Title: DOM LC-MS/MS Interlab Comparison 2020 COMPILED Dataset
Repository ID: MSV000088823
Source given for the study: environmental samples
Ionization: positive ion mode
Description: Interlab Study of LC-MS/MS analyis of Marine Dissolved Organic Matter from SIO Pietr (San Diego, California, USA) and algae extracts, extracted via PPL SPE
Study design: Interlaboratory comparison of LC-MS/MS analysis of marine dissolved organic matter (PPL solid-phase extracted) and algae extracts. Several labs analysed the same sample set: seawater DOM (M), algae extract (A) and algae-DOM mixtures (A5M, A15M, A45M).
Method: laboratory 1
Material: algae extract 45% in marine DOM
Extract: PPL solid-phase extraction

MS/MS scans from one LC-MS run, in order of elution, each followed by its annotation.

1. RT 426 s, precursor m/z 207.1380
79.0545 <20> <C6H7+>
81.0701 <26> <C6H9+>
105.0700 <36> <C8H9+>
109.1013 <22> <C8H13+ loss of C5H6O2>
119.0856 <32> <C9H11+ loss of C4H8O2>
123.0804 <28> <C8H11O+ loss of C5H8O>
133.1012 <23> <C10H13+ loss of C3H6O2>
147.1168 <27> <C11H15+ loss of C2H4O2>
151.0755 <25> <C9H11O2+ loss of C4H8>
161.1326 <100> <C12H17+ loss of CH2O2>
165.1275 <24> <C11H17O+ loss of C2H2O>
171.1168 <23> <C13H15+ loss of 2 H2O>
189.1275 <52> <C13H17O+ loss of H2O>
207.1380 <58> <C13H19O2+ precursor>
-> The ion is C13H19O2+.

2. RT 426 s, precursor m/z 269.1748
95.0856 <43> <C7H11+>
107.0856 <100> <C8H11+>
109.1013 <33> <C8H13+>
111.0442 <31> <C6H7O2+>
121.1012 <42>
123.1169 <78> <C9H15+>
125.0962 <91> <C8H13O+>
127.0754 <31> <C7H11O2+>
167.1068 <35> <C10H15O2+>
193.1223 <35> <C12H17O2+ loss of C3H8O2>
195.1016 <85> <C11H15O3+ loss of C4H10O>
233.1537 <63> <C15H21O2+ loss of 2 H2O>
237.1123 <49>
251.1646 <60> <C15H23O3+ loss of H2O>
-> The ion is C15H25O4+.

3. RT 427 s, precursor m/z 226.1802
81.0701 <30> <C6H9+>
83.0857 <23> <C6H11+>
93.0699 <12> <C7H9+>
95.0855 <24> <C7H11+>
97.1012 <17> <C7H13+>
107.0855 <22> <C8H11+>
121.1012 <20>
163.1482 <38> <C12H19+ loss of CH5NO2>
173.1325 <11> <C13H17+ loss of 2 H2O + NH3>
180.1747 <85> <C12H22N+ loss of CH2O2>
181.1587 <12> <C12H21O+ loss of CH3NO>
198.1851 <10>
208.1696 <23> <C13H22NO+ loss of H2O>
226.1802 <100> <C13H24NO2+ precursor>
-> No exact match. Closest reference: Brassylic acid, O=C(O)CCCCCCCCCCCC(=O)O ([M+H-H2O]+ 227.1642), shifted by -0.9840 (+HN -O). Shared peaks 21, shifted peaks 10. Ion formula C13H24NO2+. Most simply O replaced by NH (such as acid to amide), position undetermined. Treat the relationship as a lead only.

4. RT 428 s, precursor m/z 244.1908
81.0700 <9> <C6H9+>
83.0856 <7> <C6H11+>
93.0698 <3>
95.0854 <8> <C7H11+>
97.1011 <5> <C7H13+>
107.0854 <7> <C8H11+>
121.1010 <6>
163.1480 <16> <C12H19+ loss of CH7NO3>
173.1324 <5> <C13H17+ loss of H9NO3>
180.1745 <33> <C12H22N+ loss of CH2O2 + H2O>
181.1584 <6> <C12H21O+ loss of CH5NO2>
198.1849 <5> <C12H24NO+ loss of CH2O2>
208.1694 <17> <C13H22NO+ loss of 2 H2O>
226.1799 <100> <C13H24NO2+ loss of H2O>
-> C13H26NO3+; most likely C13H25NO3 as [M+H]+. No structure assigned. Likely class: Fatty Acyls.
Possible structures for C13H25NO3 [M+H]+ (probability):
  0.21 13-amino-13-oxotridecanoic acid, NC(=O)CCCCCCCCCCCC(=O)O (in silico)
  0.79 none of these

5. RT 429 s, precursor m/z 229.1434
81.0701 <7> <C6H9+>
95.0856 <12> <C7H11+>
123.0805 <5> <C8H11O+>
123.1169 <7> <C9H15+>
133.1012 <18> <C10H13+ loss of C2H8O4>
147.1168 <5> <C11H15+ loss of CH6O4>
151.1119 <16> <C10H15O+ loss of C2H6O3>
155.1067 <14> <C9H15O2+ loss of C3H6O2>
161.0961 <9> <C11H13O+ loss of CH8O3>
165.1275 <9> <C11H17O+ loss of CH2O2 + H2O>
179.1068 <33> <C11H15O2+ loss of CH6O2>
183.1380 <100> <C11H19O2+ loss of CH2O2>
197.1172 <24> <C11H17O3+ loss of CH4O>
211.1329 <23> <C12H19O3+ loss of H2O>
-> C12H21O4+; most likely C12H20O4 as [M+H]+. No structure assigned.

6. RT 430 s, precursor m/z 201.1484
79.0544 <14> <C6H7+>
81.0700 <100> <C6H9+>
83.0857 <37> <C6H11+>
91.0543 <10> <C7H7+>
95.0856 <99> <C7H11+>
97.1012 <23> <C7H13+>
105.0699 <24> <C8H9+ loss of C3H12O3>
107.0856 <28> <C8H11+ loss of C3H10O3>
119.0856 <11> <C9H11+ loss of C2H10O3>
121.1012 <11>
137.1325 <95> <C10H17+ loss of CH2O2 + H2O>
147.1168 <64> <C11H15+ loss of 3 H2O>
183.1377 <12> <C11H19O2+ loss of H2O>
201.1483 <74> <C11H21O3+ precursor>
-> C11H21O3+; most likely C11H20O3 as [M+H]+. No structure assigned.
Possible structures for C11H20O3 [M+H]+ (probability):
  0.14 9-acetyl pelargonic acid, CC(=O)CCCCCCCCC(=O)O
  0.86 none of these

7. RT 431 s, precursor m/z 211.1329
81.0701 <22> <C6H9+>
85.0649 <18> <C5H9O+>
95.0856 <19> <C7H11+>
99.0441 <23> <C5H7O2+>
107.0856 <18> <C8H11+>
125.0961 <24> <C8H13O+ loss of C4H6O2>
133.1013 <36> <C10H13+ loss of C2H6O3>
147.1169 <22> <C11H15+ loss of CH2O2 + H2O>
151.1119 <44> <C10H15O+ loss of C2H4O2>
166.1592 <52>
179.1068 <24> <C11H15O2+ loss of CH4O>
183.1381 <100> <C11H19O2+ loss of CO>
193.1224 <22> <C12H17O2+ loss of H2O>
211.1330 <19> <C12H19O3+ precursor>
-> The ion is C12H19O3+.

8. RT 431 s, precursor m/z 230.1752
93.0700 <6> <C7H9+>
97.0649 <6> <C6H9O+>
107.0856 <7> <C8H11+>
121.1012 <12>
135.1168 <36> <C10H15+ loss of C2H9NO3>
152.1434 <18> <C10H18N+ loss of C2H6O3>
153.1274 <22> <C10H17O+ loss of C2H7NO2>
163.1118 <7> <C11H15O+ loss of CH9NO2>
170.1540 <6> <C10H20NO+ loss of C2H4O2>
177.1274 <7> <C12H17O+ loss of 2 H2O + NH3>
180.1383 <14> <C11H18NO+ loss of CH6O2>
195.1380 <17> <C12H19O2+ loss of H2O + NH3>
198.1489 <100> <C11H20NO2+ loss of CH4O>
213.1485 <8> <C12H21O3+ loss of NH3>
-> The ion is C12H24NO3+. Likely class: Fatty Acyls.
